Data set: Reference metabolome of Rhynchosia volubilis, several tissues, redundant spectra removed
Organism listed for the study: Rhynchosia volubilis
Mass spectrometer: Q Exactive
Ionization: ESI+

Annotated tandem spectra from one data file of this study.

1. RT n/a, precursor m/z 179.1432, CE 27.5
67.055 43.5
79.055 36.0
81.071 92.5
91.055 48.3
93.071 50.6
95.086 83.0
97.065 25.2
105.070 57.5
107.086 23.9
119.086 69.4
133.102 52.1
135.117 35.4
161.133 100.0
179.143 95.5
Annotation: Composition C12H19O+; not identified further.
Fragment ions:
  179.143: precursor
  161.133: C12H17+ (loss of H2O)
  135.117: C10H15+ (loss of C2H4O)
  133.102: C10H13+ (loss of C2H6O)
  119.086: C9H11+ (loss of C3H8O)
  107.086: C8H11+ (loss of C4H8O)
  105.070: C8H9+ (loss of C4H10O)
  97.065: C6H9O+ (loss of C6H10)
  95.086: C7H11+ (loss of C5H8O)
  93.071: C7H9+ (loss of C5H10O)
  91.055: C7H7+ (loss of C5H12O)
  81.071: C6H9+ (loss of C6H10O)
  79.055: C6H7+
  67.055: C5H7+
Candidates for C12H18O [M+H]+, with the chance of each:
  2-(cyclohexen-1-yl)cyclohexan-1-one, O=C1CCCCC1C1=CCCCC1 0.11
  something else 0.89

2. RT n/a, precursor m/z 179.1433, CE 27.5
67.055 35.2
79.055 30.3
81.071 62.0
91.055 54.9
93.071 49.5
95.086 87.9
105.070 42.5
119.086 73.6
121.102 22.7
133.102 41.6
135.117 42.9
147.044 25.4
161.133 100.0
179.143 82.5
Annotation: Composition C12H19O+; not identified further.
Fragment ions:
  179.143: precursor
  161.133: C12H17+ (loss of H2O)
  135.117: C10H15+ (loss of C2H4O)
  133.102: C10H13+ (loss of C2H6O)
  121.102: C9H13+ (loss of C3H6O)
  119.086: C9H11+ (loss of C3H8O)
  105.070: C8H9+ (loss of C4H10O)
  95.086: C7H11+ (loss of C5H8O)
  93.071: C7H9+ (loss of C5H10O)
  91.055: C7H7+ (loss of C5H12O)
  81.071: C6H9+ (loss of C6H10O)
  79.055: C6H7+
  67.055: C5H7+
Candidates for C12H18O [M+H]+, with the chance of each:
  2-(cyclohexen-1-yl)cyclohexan-1-one, O=C1CCCCC1C1=CCCCC1 0.11
  something else 0.89

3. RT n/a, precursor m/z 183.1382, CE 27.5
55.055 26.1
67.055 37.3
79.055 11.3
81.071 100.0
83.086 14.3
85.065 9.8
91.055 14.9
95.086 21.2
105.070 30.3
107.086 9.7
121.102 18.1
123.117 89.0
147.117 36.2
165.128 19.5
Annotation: Composition C11H19O2+; not identified further.
Fragment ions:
  165.128: C11H17O+ (loss of H2O)
  147.117: C11H15+ (loss of 2 H2O)
  123.117: C9H15+ (loss of C2H4O2)
  121.102: C9H13+ (loss of C2H6O2)
  107.086: C8H11+ (loss of C3H8O2)
  105.070: C8H9+ (loss of C3H10O2)
  95.086: C7H11+ (loss of C4H8O2)
  91.055: C7H7+ (loss of C4H12O2)
  85.065: C5H9O+ (loss of C6H10O)
  83.086: C6H11+
  81.071: C6H9+
  79.055: C6H7+
  67.055: C5H7+
  55.055: C4H7+
Candidates, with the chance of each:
  6-(3-hexenyl)tetrahydro-2H-pyran-2-one, CCC=CCCC1CCCC(=O)O1 as [M+H]+ 0.11
  CC(O)CCCCCC1CCC(=O)O1 as [M+H-H2O]+ (in silico) 0.08
  4-Hydroxy-4-methyl-7-decenoic acid gamma-lactone, CCC=CCCC1(C)CCC(=O)O1 as [M+H]+ 0.03
  something else 0.78

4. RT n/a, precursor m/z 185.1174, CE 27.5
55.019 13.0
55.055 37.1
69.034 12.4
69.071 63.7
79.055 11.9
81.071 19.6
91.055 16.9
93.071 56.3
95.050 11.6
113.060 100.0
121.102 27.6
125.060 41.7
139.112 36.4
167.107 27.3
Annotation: Composition C10H17O3+; not identified further.
Fragment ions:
  167.107: C10H15O2+ (loss of H2O)
  139.112: C9H15O+ (loss of CH2O2)
  125.060: C7H9O2+ (loss of C3H8O)
  121.102: C9H13+ (loss of CH2O2 + H2O)
  113.060: C6H9O2+ (loss of C4H8O)
  95.050: C6H7O+ (loss of C4H10O2)
  93.071: C7H9+ (loss of C3H8O3)
  91.055: C7H7+ (loss of C3H10O3)
  81.071: C6H9+
  79.055: C6H7+
  69.071: C5H9+
  69.034: C4H5O+
  55.055: C4H7+
  55.019: C3H3O+

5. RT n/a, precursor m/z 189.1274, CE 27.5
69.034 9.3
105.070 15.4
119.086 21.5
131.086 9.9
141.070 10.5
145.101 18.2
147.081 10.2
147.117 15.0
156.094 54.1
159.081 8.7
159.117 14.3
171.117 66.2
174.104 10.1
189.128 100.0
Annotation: Composition C13H17O+; not identified further.
Fragment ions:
  189.128: precursor
  174.104: C12H14O+•
  171.117: C13H15+ (loss of H2O)
  159.117: C12H15+ (loss of CH2O)
  159.081: C11H11O+ (loss of C2H6)
  156.094: C12H12+•
  147.117: C11H15+ (loss of C2H2O)
  147.081: C10H11O+ (loss of C3H6)
  145.101: C11H13+ (loss of C2H4O)
  141.070: C11H9+ (loss of C2H8O)
  131.086: C10H11+ (loss of C3H6O)
  119.086: C9H11+ (loss of C4H6O)
  105.070: C8H9+ (loss of C5H8O)
  69.034: C4H5O+

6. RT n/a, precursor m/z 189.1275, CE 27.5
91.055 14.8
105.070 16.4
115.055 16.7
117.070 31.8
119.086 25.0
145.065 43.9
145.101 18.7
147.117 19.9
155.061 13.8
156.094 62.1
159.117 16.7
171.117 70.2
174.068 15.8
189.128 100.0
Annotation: Composition C13H17O+; not identified further.
Fragment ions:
  189.128: precursor
  171.117: C13H15+ (loss of H2O)
  159.117: C12H15+ (loss of CH2O)
  156.094: C12H12+•
  147.117: C11H15+ (loss of C2H2O)
  145.101: C11H13+ (loss of C2H4O)
  145.065: C10H9O+ (loss of C3H8)
  119.086: C9H11+ (loss of C4H6O)
  117.070: C9H9+ (loss of C4H8O)
  115.055: C9H7+ (loss of C4H10O)
  105.070: C8H9+ (loss of C5H8O)
  91.055: C7H7+ (loss of C6H10O)

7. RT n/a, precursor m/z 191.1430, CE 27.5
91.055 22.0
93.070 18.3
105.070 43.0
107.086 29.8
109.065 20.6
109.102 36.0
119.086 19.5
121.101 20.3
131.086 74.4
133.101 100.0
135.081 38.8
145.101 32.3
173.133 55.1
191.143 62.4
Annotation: Composition C13H19O+; not identified further.
Fragment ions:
  191.143: precursor
  173.133: C13H17+ (loss of H2O)
  145.101: C11H13+ (loss of C2H6O)
  135.081: C9H11O+ (loss of C4H8)
  133.101: C10H13+ (loss of C3H6O)
  131.086: C10H11+ (loss of C3H8O)
  121.101: C9H13+ (loss of C4H6O)
  119.086: C9H11+ (loss of C4H8O)
  109.102: C8H13+ (loss of C5H6O)
  109.065: C7H9O+ (loss of C6H10)
  107.086: C8H11+ (loss of C5H8O)
  105.070: C8H9+ (loss of C5H10O)
  93.070: C7H9+ (loss of C6H10O)
  91.055: C7H7+
Candidates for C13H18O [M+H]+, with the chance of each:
  4-(2,6,6-trimethylcyclohex-2-en-1-ylidene)but-3-en-2-one, CC(=O)C=C=C1C(C)=CCCC1(C)C 0.25
  4-(6,6-dimethyl-2-bicyclo[3.1.1]hept-2-enyl)but-3-en-2-one, CC(=O)C=CC1=CCC2CC1C2(C)C 0.07
  6,10-dimethylundeca-3,5,7,9-tetraen-2-one, CC(=O)C=CC=C(C)C=CC=C(C)C 0.04
  CC(=O)C=CC1=C(C)CC2C1C2(C)C 0.04
  something else 0.60

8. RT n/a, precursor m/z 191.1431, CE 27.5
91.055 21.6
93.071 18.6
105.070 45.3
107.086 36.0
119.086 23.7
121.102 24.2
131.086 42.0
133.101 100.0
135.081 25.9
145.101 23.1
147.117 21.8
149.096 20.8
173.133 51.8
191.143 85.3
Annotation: Level 3: related to the [M+H-2H2O]+ ion of Dihydrojasmonic Acid, CCCCCC1C(=O)CCC1CC(=O)O, with +CH2 (+14.0157 Da). (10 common, 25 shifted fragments) That gives C13H19O+. Most simply one more CH2 (methylated form or homolog), position undetermined. The scaffold is a hypothesis.
Fragment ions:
  191.143: precursor
  173.133: C13H17+ (loss of H2O)
  149.096: C10H13O+ (loss of C3H6)
  147.117: C11H15+ (loss of C2H4O)
  145.101: C11H13+ (loss of C2H6O)
  135.081: C9H11O+ (loss of C4H8)
  133.101: C10H13+ (loss of C3H6O)
  131.086: C10H11+ (loss of C3H8O)
  121.102: C9H13+ (loss of C4H6O)
  119.086: C9H11+ (loss of C4H8O)
  107.086: C8H11+ (loss of C5H8O)
  105.070: C8H9+ (loss of C5H10O)
  93.071: C7H9+ (loss of C6H10O)
  91.055: C7H7+

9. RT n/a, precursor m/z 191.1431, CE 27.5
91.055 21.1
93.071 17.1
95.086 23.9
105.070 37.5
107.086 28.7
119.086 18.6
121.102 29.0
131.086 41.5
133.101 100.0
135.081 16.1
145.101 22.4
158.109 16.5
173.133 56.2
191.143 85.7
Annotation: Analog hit: Dihydrojasmonic Acid | CCCCCC1C(=O)CCC1CC(=O)O | [M+H-2H2O]+ | delta +14.0157 | +CH2. (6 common, 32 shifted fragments) That gives C13H19O+. Probably one more CH2 (methylated form or homolog); the site is not known. Treat the relationship as a lead only.
Fragment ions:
  191.143: precursor
  173.133: C13H17+ (loss of H2O)
  158.109: C12H14+•
  145.101: C11H13+ (loss of C2H6O)
  135.081: C9H11O+ (loss of C4H8)
  133.101: C10H13+ (loss of C3H6O)
  131.086: C10H11+ (loss of C3H8O)
  121.102: C9H13+ (loss of C4H6O)
  119.086: C9H11+ (loss of C4H8O)
  107.086: C8H11+ (loss of C5H8O)
  105.070: C8H9+ (loss of C5H10O)
  95.086: C7H11+ (loss of C6H8O)
  93.071: C7H9+ (loss of C6H10O)
  91.055: C7H7+

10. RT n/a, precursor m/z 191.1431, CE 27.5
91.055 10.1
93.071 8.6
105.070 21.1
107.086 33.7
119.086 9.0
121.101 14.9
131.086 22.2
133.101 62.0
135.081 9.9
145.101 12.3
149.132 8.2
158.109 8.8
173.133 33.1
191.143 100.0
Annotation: Level 3: related to the [M+H-2H2O]+ ion of Dihydrojasmonic Acid, CCCCCC1C(=O)CCC1CC(=O)O, with +CH2 (+14.0157 Da). 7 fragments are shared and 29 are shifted. That gives C13H19O+. Suggests one more CH2 (methylated form or homolog). Treat the relationship as a lead only.
Fragment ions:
  191.143: precursor
  173.133: C13H17+ (loss of H2O)
  158.109: C12H14+•
  149.132: C11H17+ (loss of C2H2O)
  145.101: C11H13+ (loss of C2H6O)
  135.081: C9H11O+ (loss of C4H8)
  133.101: C10H13+ (loss of C3H6O)
  131.086: C10H11+ (loss of C3H8O)
  121.101: C9H13+ (loss of C4H6O)
  119.086: C9H11+ (loss of C4H8O)
  107.086: C8H11+ (loss of C5H8O)
  105.070: C8H9+ (loss of C5H10O)
  93.071: C7H9+ (loss of C6H10O)
  91.055: C7H7+

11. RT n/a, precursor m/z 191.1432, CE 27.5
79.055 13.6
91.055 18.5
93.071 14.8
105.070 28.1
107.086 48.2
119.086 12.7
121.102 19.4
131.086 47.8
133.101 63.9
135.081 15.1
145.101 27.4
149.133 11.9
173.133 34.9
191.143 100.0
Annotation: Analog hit: Dihydrojasmonic Acid | CCCCCC1C(=O)CCC1CC(=O)O | [M+H-2H2O]+ | delta +14.0157 | +CH2. (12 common, 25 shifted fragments) Ion formula C13H19O+. Suggests one more CH2 (methylated form or homolog). The scaffold is a hypothesis.
Fragment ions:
  191.143: precursor
  173.133: C13H17+ (loss of H2O)
  149.133: C11H17+ (loss of C2H2O)
  145.101: C11H13+ (loss of C2H6O)
  135.081: C9H11O+ (loss of C4H8)
  133.101: C10H13+ (loss of C3H6O)
  131.086: C10H11+ (loss of C3H8O)
  121.102: C9H13+ (loss of C4H6O)
  119.086: C9H11+ (loss of C4H8O)
  107.086: C8H11+ (loss of C5H8O)
  105.070: C8H9+ (loss of C5H10O)
  93.071: C7H9+ (loss of C6H10O)
  91.055: C7H7+
  79.055: C6H7+

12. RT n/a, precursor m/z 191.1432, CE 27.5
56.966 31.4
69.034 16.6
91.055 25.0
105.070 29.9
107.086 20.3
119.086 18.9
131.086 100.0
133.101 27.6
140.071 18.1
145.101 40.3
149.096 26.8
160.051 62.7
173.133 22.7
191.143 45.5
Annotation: Composition C13H19O+; not identified further.
Fragment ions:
  191.143: precursor
  173.133: C13H17+ (loss of H2O)
  149.096: C10H13O+ (loss of C3H6)
  145.101: C11H13+ (loss of C2H6O)
  133.101: C10H13+ (loss of C3H6O)
  131.086: C10H11+ (loss of C3H8O)
  119.086: C9H11+ (loss of C4H8O)
  107.086: C8H11+ (loss of C5H8O)
  105.070: C8H9+ (loss of C5H10O)
  91.055: C7H7+
  69.034: C4H5O+
